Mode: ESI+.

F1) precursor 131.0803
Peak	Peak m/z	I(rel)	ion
1	99.054	1000	C4H7N2O+ (CH4O lost)
2	86.096	754
3	88.075	692	C4H10NO+ (HNCO lost)
4	131.080	599	C5H11N2O2+ (precursor)
5	86.059	425	C4H8NO+ (CH3NO lost)
6	114.090	246
7	113.089	204
8	113.070	153	C5H9N2O+ (H2O lost)
9	114.054	100	C5H8NO2+ (NH3 lost)
Assignment: Ion C5H11N2O2+, likely [M+H]+ of C5H10N2O2; structure open. Elutes at 21 s.
Ranked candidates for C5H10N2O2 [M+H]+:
  4-methoxy-1,3-diazinan-2-one, COC1CCNC(=O)N1 0.07
  4-(methoxymethyl)imidazolidin-2-one, COCC1CNC(=O)N1 0.05
  COC1NC(=O)NC1C (in silico) 0.05
  something else 0.83

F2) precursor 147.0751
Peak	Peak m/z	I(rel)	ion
1	115.049	1000	C4H7N2O2+ (CH4O lost)
2	84.080	237
3	85.039	155	C3H5N2O+ (C2H6O2 lost)
4	147.075	142	C5H11N2O3+ (precursor)
5	119.048	137
6	87.018	123	C2H3N2O2+ (C3H8O lost)
7	130.085	95
8	130.024	84
9	84.044	76	C4H6NO+ (CH5NO2 lost)
10	97.039	73	C4H5N2O+ (CH6O2 lost)
11	130.049	60	C5H8NO3+ (NH3 lost)
12	86.059	58	C4H8NO+ (CH3NO2 lost)
13	87.043	50
14	101.016	49
Assignment: Ion C5H11N2O3+, likely [M+H]+ of C5H10N2O3; structure open. Elutes at 23 s.

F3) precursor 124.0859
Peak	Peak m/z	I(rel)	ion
1	124.086	1000	C6H10N3+ (precursor)
2	107.059	139	C6H7N2+ (NH3 lost)
3	96.055	63	C4H6N3+ (C2H4 lost)
4	109.051	31
5	93.044	23	C5H5N2+ (CH5N lost)
6	82.065	21	C5H8N+ (CH2N2 lost)
7	96.044	20
8	96.080	19
9	80.049	12	C5H6N+ (CH4N2 lost)
10	83.047	10
11	83.060	6	C4H7N2+ (C2H3N lost)
12	81.057	6
13	79.054	6
Assignment: Ion formula C6H10N3+; adduct and structure open. Elutes at 26 s.

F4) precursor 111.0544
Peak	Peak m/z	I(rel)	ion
1	111.054	1000	C5H7N2O+ (precursor)
2	94.028	189	C5H4NO+ (NH3 lost)
3	83.060	127	C4H7N2+ (CO lost)
4	94.064	57
5	96.067	51
6	79.017	28
7	93.044	28	C5H5N2+ (H2O lost)
8	82.052	20
9	88.022	19
10	84.044	17	C4H6NO+ (HCN lost)
11	84.080	14
12	88.004	13
13	95.060	9
14	82.064	8
Assignment: Ion C5H7N2O+, likely [M+H]+ of C5H6N2O; structure open. Elutes at 28 s.
Ranked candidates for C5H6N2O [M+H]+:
  2-amino-3-hydroxypyridine, Nc1ncccc1O 0.17
  something else 0.83

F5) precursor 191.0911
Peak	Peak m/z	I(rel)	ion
1	191.091	1000	C9H11N4O+ (precursor)
2	108.055	116	C5H6N3+ (C4H5NO lost)
3	148.086	31	C8H10N3+ (HNCO lost)
4	81.044	30	C4H5N2+
5	120.080	16	C8H10N+ (CHN3O lost)
6	173.069	12
7	174.065	9	C9H8N3O+ (NH3 lost)
8	163.097	9	C8H11N4+ (CO lost)
9	163.085	7
10	164.080	7	C8H10N3O+ (HCN lost)
11	149.106	6
12	174.088	6
13	145.075	6
14	133.062	5
15	163.121	5
Assignment: Ion C9H11N4O+, likely [M+H]+ of C9H10N4O; structure open. Elutes at 32 s.

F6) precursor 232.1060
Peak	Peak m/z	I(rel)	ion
1	232.106	1000	C12H14N3O2+ (precursor)
2	84.055	267	C3H6N3+
3	131.048	105	C9H7O+
4	103.053	96	C8H7+
5	107.048	68	C7H7O+
6	186.101	48	C11H12N3+ (CH2O2 lost)
7	214.095	17	C12H12N3O+ (H2O lost)
8	79.054	14	C6H7+
Assignment: Ion C12H14N3O2+, likely [M+H]+ of C12H13N3O2; structure open. Elutes at 98 s.

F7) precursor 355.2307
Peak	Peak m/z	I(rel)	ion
1	129.101	1000	C6H13N2O+
2	242.148	665	C11H20N3O3+
3	86.059	312	C4H8NO+
4	355.232	274	C17H31N4O4+ (precursor)
5	86.096	222	C5H12N+
6	227.137	129	C11H19N2O3+
7	199.142	124	C10H19N2O2+
8	258.178	76	C12H24N3O3+ (C5H7NO lost)
9	171.075	75	C7H11N2O3+
10	252.132	75	C12H18N3O3+
11	116.070	61	C5H10NO2+
12	114.054	58	C5H8NO2+
13	337.222	51	C17H29N4O3+ (H2O lost)
14	110.070	47	C5H8N3+
15	143.080	47	C6H11N2O2+
16	131.080	44	C5H11N2O2+
17	127.085	43	C6H11N2O+
Assignment: Ion C17H31N4O4+, likely [M+H]+ of C17H30N4O4; structure open. Likely class: Carboxylic acids and derivatives. Elutes at 98 s.

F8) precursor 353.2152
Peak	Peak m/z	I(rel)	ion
1	183.148	1000	C10H19N2O+
2	171.075	501	C7H11N2O3+
3	86.059	231	C4H8NO+
4	143.080	197	C6H11N2O2+
5	155.080	187	C7H11N2O2+
6	86.096	162	C5H12N+
7	127.086	147	C6H11N2O+
8	353.220	143
9	115.086	123	C5H11N2O+
10	179.117	114	C10H15N2O+
11	240.168	106	C12H22N3O2+
12	268.127	98	C12H18N3O4+ (C5H11N lost)
13	129.101	96	C6H13N2O+
14	207.111	96	C11H15N2O2+
15	84.080	70	C5H10N+
16	223.141	70	C12H19N2O2+
17	183.075	62	C8H11N2O3+
18	114.090	62	C6H12NO+
19	143.116	50	C7H15N2O+
20	167.153	50	C10H19N2+
21	212.138	50	C10H18N3O2+
22	120.080	44	C8H10N+
23	154.121	41	C9H16NO+
Assignment: Ion C17H29N4O4+, likely [M+H]+ of C17H28N4O4; structure open. Likely class: Carboxylic acids and derivatives. Elutes at 123 s.

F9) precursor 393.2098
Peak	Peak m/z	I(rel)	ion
1	120.080	1000	C8H10N+
2	86.096	986	C5H12N+
3	228.132	222	C10H18N3O3+
4	110.070	155	C5H8N3+
5	205.095	154	C11H13N2O2+
6	132.101	140	C6H14NO2+
7	189.122	135	C8H17N2O3+
8	280.126	133	C13H18N3O4+
9	183.111	113	C9H15N2O2+
10	393.206	112	C19H29N4O5+ (precursor)
11	177.101	108	C10H13N2O+
12	263.100	99	C13H15N2O4+
13	262.116	98	C13H16N3O3+
14	143.117	89	C7H15N2O+
15	246.074	89	C13H12NO4+
16	211.105	80	C10H15N2O3+
17	200.069	78	C12H10NO2+
18	136.074	59	C8H10NO+
19	121.083	53
20	166.085	53	C9H12NO2+
21	221.090	52	C11H13N2O3+
22	175.085	47	C10H11N2O+
23	246.142	41	C10H20N3O4+
Assignment: Ion C19H29N4O5+, likely [M+H]+ of C19H28N4O5; structure open. Elutes at 130 s.

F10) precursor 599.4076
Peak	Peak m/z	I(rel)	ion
1	86.096	1000	C5H12N+
2	284.194	979	C14H26N3O3+
3	185.127	864	C9H17N2O2+
4	397.279	469
5	157.133	333	C8H17N2O+
6	169.132	312	C9H17N2O+
7	171.075	269	C7H11N2O3+
8	328.219	263	C16H30N3O4+
9	199.179	252	C11H23N2O+
10	120.080	242	C8H10N+
11	302.169	223	C13H24N3O5+
12	86.059	209	C4H8NO+
13	227.173	203	C12H23N2O2+
14	197.126	106	C10H17N2O2+
15	369.284	104	C19H37N4O3+
16	213.158	97	C11H21N2O2+
17	185.163	91	C10H21N2O+
18	127.085	85	C6H11N2O+
19	239.173	80	C13H23N2O2+
20	510.362	68
21	143.080	67	C6H11N2O2+
22	102.856	61
23	482.364	61
24	420.467	59
25	136.074	56	C8H10NO+
26	129.101	54	C6H13N2O+
27	155.081	54	C7H11N2O2+
28	100.061	53
29	471.893	52
30	246.105	52
31	201.104	50
32	110.070	48	C5H8N3+
Assignment: Ion C29H55N6O7+, likely [M+H]+ of C29H54N6O7; structure open. Elutes at 165 s.

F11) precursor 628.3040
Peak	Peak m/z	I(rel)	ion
1	628.305	1000	C33H43N5NaO6+ (precursor)
2	531.253	170	C28H36N4NaO5+ (C5H7NO lost)
3	485.250	132
4	384.186	121	C19H27N3NaO4+
5	86.096	59	C5H12N+
6	338.182	55	C18H25N3NaO2+
7	333.059	38	C17H9N4O4+
8	188.067	31	C9H11NNaO2+
9	237.119	26	C10H18N2NaO3+
10	120.080	25	C8H10N+
11	219.108	14	C10H16N2NaO2+
12	600.306	14
13	285.118	11
14	529.235	10
15	110.070	10	C5H8N3+
16	115.085	10	C5H11N2O+
17	366.174	10
18	136.075	8	C8H10NO+
19	348.169	7	C24H23NNa+
20	226.117	7
Assignment: Ion C33H43N5NaO6+, likely [M+Na]+ of C33H43N5O6; structure open. Elutes at 172 s.
Ranked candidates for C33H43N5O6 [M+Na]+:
  CC(C)C(N)C(=O)N1CCCC1C(=O)NC(Cc1ccccc1)C(=O)NC(Cc1ccccc1)C(=O)N1CCCC1C(=O)O (in silico) 0.15
  CC=C(NC(=O)C(N)C(C)CC)C(=O)NC(Cc1ccccc1)C(=O)NC(Cc1ccccc1)C(=O)N1CCCC1C(=O)O (in silico) 0.03
  something else 0.82

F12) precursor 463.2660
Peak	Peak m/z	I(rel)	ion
1	120.080	1000	C8H10N+
2	217.132	780	C13H17N2O+
3	197.127	708	C10H17N2O2+
4	169.132	536	C9H17N2O+
5	364.199	490	C22H26N3O2+ (C5H9NO lost)
6	245.126	375	C14H17N2O2+
7	463.272	333	C27H35N4O3+ (precursor)
8	267.146	278	C17H19N2O+
9	344.193	199	C19H26N3O3+
10	98.059	53	C5H8NO+
Assignment: Ion formula C27H35N4O3+; adduct and structure open. Elutes at 202 s.
Ranked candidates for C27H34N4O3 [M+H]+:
  CC(C)C(N)C(=O)N1CCCC1C(=O)NC(Cc1ccccc1)C(=O)N1CCc2ccccc21 (in silico) 0.15
  something else 0.85

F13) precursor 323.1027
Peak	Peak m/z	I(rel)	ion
1	220.077	1000	C12H14NOS+
2	323.103	253	C15H19N2O4S+ (precursor)
3	266.082	89	C13H16NO3S+ (C2H3NO lost)
4	205.054	49
5	187.098	41
Assignment: Ion C15H19N2O4S+, likely [M+H]+ of C15H18N2O4S; structure open. Likely class: Carboxylic acids and derivatives. Elutes at 212 s.

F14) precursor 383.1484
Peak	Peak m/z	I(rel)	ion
1	383.149	1000	C22H24ClN2O2+ (precursor)
2	337.107	764	C20H18ClN2O+ (C2H6O lost)
3	267.079	168	C17H14ClN+•
4	294.101	100	C19H17ClN+ (C3H7NO2 lost)
5	259.133	86	C19H17N+•
6	281.094	71
7	282.102	54	C18H17ClN+
Assignment: Ion C22H24ClN2O2+, likely [M+H]+ of C22H23ClN2O2; structure open. Elutes at 221 s.

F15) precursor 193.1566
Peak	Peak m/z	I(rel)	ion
1	193.157	1000	C13H21O+ (precursor)
2	175.147	963	C13H19+ (H2O lost)
3	95.085	329	C7H11+ (C6H10O lost)
4	133.100	316	C10H13+ (C3H8O lost)
5	81.069	292	C6H9+
6	119.085	248	C9H11+ (C4H10O lost)
7	147.116	216	C11H15+ (C2H6O lost)
8	109.100	208	C8H13+ (C5H8O lost)
9	93.069	190	C7H9+
10	149.132	172	C11H17+ (C2H4O lost)
11	107.085	141	C8H11+ (C5H10O lost)
12	105.069	136	C8H9+ (C5H12O lost)
13	91.054	123	C7H7+
14	135.116	116	C10H15+ (C3H6O lost)
15	97.064	65	C6H9O+ (C7H12 lost)
16	107.959	60
17	121.100	56	C9H13+ (C4H8O lost)
18	79.054	50	C6H7+
19	109.064	45	C7H9O+ (C6H12 lost)
20	85.064	43	C5H9O+
21	83.085	40	C6H11+
Assignment: Ion formula C13H21O+; adduct and structure open. Possibly formed in the source. Elutes at 223 s.

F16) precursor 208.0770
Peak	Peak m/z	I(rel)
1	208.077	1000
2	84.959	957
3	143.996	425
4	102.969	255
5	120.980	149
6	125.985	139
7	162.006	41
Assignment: Not annotated. Elutes at 229 s.

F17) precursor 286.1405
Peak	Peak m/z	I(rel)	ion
1	201.053	1000	C12H9O3+ (C5H11N lost)
2	286.141	638	C17H20NO3+ (precursor)
3	135.043	154	C8H7O2+
4	171.043	62	C11H7O2+
5	112.075	49	C6H10NO+
6	173.058	48	C11H9O2+
7	115.053	42	C9H7+
Assignment: Ion formula C17H20NO3+; adduct and structure open. Elutes at 261 s.

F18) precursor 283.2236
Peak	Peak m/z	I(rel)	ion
1	141.126	1000	C9H17O+
2	251.198	602	C16H27O2+ (CH4O lost)
3	81.069	483	C6H9+
4	123.116	323	C9H15+
5	95.085	301	C7H11+
6	265.214	284	C17H29O2+ (H2O lost)
7	135.079	207	C9H11O+
8	107.085	204	C8H11+
9	223.204	204	C15H27O+ (C2H4O2 lost)
10	109.100	204	C8H13+
11	233.188	186	C16H25O+ (CH6O2 lost)
12	121.100	179	C9H13+
13	93.069	179	C7H9+
14	135.116	154	C10H15+
15	215.178	148	C16H23+ (CH8O3 lost)
16	149.131	103	C11H17+
17	97.100	97	C7H13+
18	133.100	96	C10H13+
19	95.049	90	C6H7O+
20	83.085	89	C6H11+
21	131.085	86	C10H11+
22	205.193	84	C15H25+ (C2H6O3 lost)
23	79.054	83	C6H7+
24	229.194	80	C17H25+ (3 H2O lost)
25	147.116	79	C11H15+
26	247.203	75	C17H27O+ (2 H2O lost)
27	163.147	72	C12H19+
28	183.137	65	C11H19O2+
29	189.163	62	C14H21+ (C3H10O3 lost)
30	137.131	60	C10H17+
31	121.064	60	C8H9O+
32	119.085	57	C9H11+
33	159.116	57
34	173.131	56
35	97.064	56	C6H9O+
36	145.100	52	C11H13+
Assignment: Ion formula C17H31O3+; adduct and structure open. Elutes at 300 s.

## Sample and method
Source: Homo sapiens
MS platform: Q Exactive
Method: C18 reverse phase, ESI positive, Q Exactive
Extract: methanol-water (1:1)
Material: tooth powder
Clinical group: no disease reported
Data set: phase2 1000 teeth
